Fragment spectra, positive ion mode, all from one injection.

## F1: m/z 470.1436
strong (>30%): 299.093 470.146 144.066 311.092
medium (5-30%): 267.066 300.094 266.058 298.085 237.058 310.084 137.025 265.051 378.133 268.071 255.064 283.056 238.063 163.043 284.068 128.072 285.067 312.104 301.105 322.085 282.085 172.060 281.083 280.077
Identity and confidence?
Level 3: C24H23NO9 | [M+H]+ | COc1ccc(C=C2Oc3cc(OCC(=O)N4CC(O)CC4C(=O)O)ccc3C2=O)cc1OC or isomer. tR 4.2 min.
Fragment ions: 128.072 C6H10NO2+; 137.025 C7H5O3+; 144.066 C6H10NO3+; 172.060 C7H10NO4+; 255.064 C15H11O4+; 265.051 C16H9O4+; 267.066 C16H11O4+; 281.083 C17H13O4+; 282.085 C9H16NO9+; 299.093 C17H15O5+; 311.092 C18H15O5+; 378.133 C22H20NO5+ (C2H4O4 lost); 470.146 C24H24NO9+ precursor

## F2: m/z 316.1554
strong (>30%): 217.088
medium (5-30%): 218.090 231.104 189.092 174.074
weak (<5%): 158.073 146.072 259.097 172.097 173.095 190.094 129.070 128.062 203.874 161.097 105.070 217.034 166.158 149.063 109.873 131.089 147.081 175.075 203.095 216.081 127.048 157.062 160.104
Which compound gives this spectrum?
Formula C18H21NO4, ion [M+H]+. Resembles N-cyclopropyl-3-(7-methoxy-4,8-dimethyl-2-oxo-2H-chromen-3-yl)propanamide (COc1ccc2c(C)c(CCC(=O)NC3CC3)c(=O)oc2c1C) but not peak for peak; possibly an isomer. Class: Coumarins and derivatives. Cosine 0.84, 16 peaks. tR 4.6 min.
Fragment ions: 105.070 C8H9+; 129.070 C10H9+; 161.097 C11H13O+; 173.095 C12H13O+; 189.092 C12H13O2+; 216.081 C16H10N+; 217.088 C13H13O3+ (C5H9NO lost); 231.104 C14H15O3+ (C4H7NO lost); 259.097 C15H15O4+ (C3H7N lost)

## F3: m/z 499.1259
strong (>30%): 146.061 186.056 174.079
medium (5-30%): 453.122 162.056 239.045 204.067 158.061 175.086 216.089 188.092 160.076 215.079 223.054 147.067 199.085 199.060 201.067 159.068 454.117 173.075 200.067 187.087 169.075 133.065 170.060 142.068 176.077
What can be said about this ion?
The ion is C25H24ClN2O7+. Estimated probability 0.91. tR 4.7 min.
Fragment ions: 133.065 C9H9O+; 146.061 C9H8NO+; 158.061 C10H8NO+; 159.068 C7H12ClN2+; 160.076 C10H10NO+; 162.056 C9H8NO2+; 175.086 C10H11N2O+; 186.056 C11H8NO2+; 187.087 C11H11N2O+; 188.092 C8H14NO4+; 199.060 C9H11O5+; 204.067 C11H10NO3+; 216.089 C9H14NO5+; 453.122 C24H22ClN2O5+ (CH2O2 lost)

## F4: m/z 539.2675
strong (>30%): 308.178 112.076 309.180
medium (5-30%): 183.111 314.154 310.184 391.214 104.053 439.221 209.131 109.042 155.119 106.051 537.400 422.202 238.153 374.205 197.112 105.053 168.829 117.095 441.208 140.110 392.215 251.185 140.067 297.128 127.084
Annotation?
[M+H]+ of C26H39FN4O5S; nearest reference CSCCC(NC(=O)OC(C)(C)C)C(=O)N1CCC(C(=O)NC(C)C(=O)NCc2ccc(F)cc2)CC1, or a close isomer. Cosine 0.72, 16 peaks. tR 4.8 min.
Fragment ions: 104.053 C4H10NS+; 112.076 C6H10NO+; 155.119 C8H15N2O+

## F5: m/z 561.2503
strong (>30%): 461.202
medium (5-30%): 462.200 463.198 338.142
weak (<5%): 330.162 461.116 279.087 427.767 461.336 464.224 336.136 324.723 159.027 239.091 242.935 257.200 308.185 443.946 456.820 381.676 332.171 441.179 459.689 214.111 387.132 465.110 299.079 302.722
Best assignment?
C26H39FN4O5S, seen as [M+Na]+; assigned to CSCCC(NC(=O)OC(C)(C)C)C(=O)N1CCC(C(=O)NC(C)C(=O)NCc2ccc(F)cc2)CC1. Likely class: Carboxylic acids and derivatives. This ion alone may not settle the call. Estimated probability 0.92. tR 4.8 min.

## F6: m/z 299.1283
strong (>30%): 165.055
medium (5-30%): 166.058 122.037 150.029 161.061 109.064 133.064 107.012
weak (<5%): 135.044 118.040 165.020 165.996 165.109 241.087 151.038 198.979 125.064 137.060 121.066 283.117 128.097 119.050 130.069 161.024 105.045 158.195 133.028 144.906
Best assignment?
Level 2: C18H18O4 | [M+H]+ | COc1ccc(C=CC(=O)c2ccc(OC)cc2OC)cc1. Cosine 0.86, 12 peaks. tR 5.4 min.
Fragment ions: 109.064 C7H9O+ from *c1ccc(OC)cc1; 119.050 C8H7O+; 121.066 C8H9O+; 133.064 C9H9O+ from *C=Cc1ccc(OC)cc1; 135.044 C8H7O2+ methylenedioxybenzyl or methoxybenzoyl; 137.060 C8H9O2+ from *c1ccc(OC)cc1OC; 161.061 C10H9O2+ from *C(=O)C=Cc1ccc(OC)cc1; 165.055 C9H9O3+ from *C(=O)c1ccc(OC)cc1OC

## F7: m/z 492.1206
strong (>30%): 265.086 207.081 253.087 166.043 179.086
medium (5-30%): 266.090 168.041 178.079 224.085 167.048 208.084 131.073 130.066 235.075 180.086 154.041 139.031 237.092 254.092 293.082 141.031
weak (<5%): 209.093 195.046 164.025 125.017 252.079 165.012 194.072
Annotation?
C27H22ClNO6, [M+H]+, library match (level 2). SMILES Cc1c(OCC(=O)NC(Cc2ccc(Cl)cc2)C(=O)O)ccc2c(-c3ccccc3)cc(=O)oc12. Belongs to Phenylpropanoids and polyketides > Neoflavonoids. tR 5.5 min.
Fragment ions: 125.017 C7H6Cl+ chlorobenzyl; 130.066 C9H8N+; 139.031 C8H8Cl+; 141.031 C4H10ClO3+; 154.041 C8H9ClN+; 166.043 C9H9ClN+; 168.041 C5H11ClNO3+; 194.072 C11H13ClN+; 195.046 C13H7O2+; 224.085 C12H15ClNO+

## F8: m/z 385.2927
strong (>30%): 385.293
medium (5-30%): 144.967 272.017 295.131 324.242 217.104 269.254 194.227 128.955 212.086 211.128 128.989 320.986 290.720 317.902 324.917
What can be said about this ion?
Unassigned. tR 6.5 min.

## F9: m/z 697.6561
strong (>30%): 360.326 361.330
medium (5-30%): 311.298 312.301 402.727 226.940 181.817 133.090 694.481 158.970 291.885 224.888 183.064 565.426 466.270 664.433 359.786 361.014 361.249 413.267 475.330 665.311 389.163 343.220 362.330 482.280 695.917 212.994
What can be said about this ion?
The ion is C44H86N2NaO2+. This ion alone may not settle the call. Estimated probability 0.92. tR 8.3 min.
Fragment ions: 311.298 C20H39O2+

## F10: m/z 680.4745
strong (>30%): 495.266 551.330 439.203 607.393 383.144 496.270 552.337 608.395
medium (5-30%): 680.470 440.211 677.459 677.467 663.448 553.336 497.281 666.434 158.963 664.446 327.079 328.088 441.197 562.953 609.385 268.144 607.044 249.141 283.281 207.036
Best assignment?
The ion is C42H67NO4P+. Likely class: Organic phosphoric acids and derivatives. Estimated probability 0.94. tR 8.4 min.
Fragment ions: 383.144 C22H24O4P+; 439.203 C26H32O4P+; 495.266 C30H40O4P+; 497.281 C30H42O4P+; 551.330 C34H48O4P+; 607.393 C38H56O4P+ (C4H11N lost); 608.395 C37H55NO4P+ (C5H12 lost); 663.448 C42H64O4P+ (NH3 lost); 664.446 C41H63NO4P+ (CH4 lost)

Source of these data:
Mass spectrometer: maXis
Method: Bruker maXis qTOF, positive ESI, C18 reversed phase LC-MS/MS
Run type: standard
Material: natural product library compound MLS001141329
Study: NIH Natural Products Library
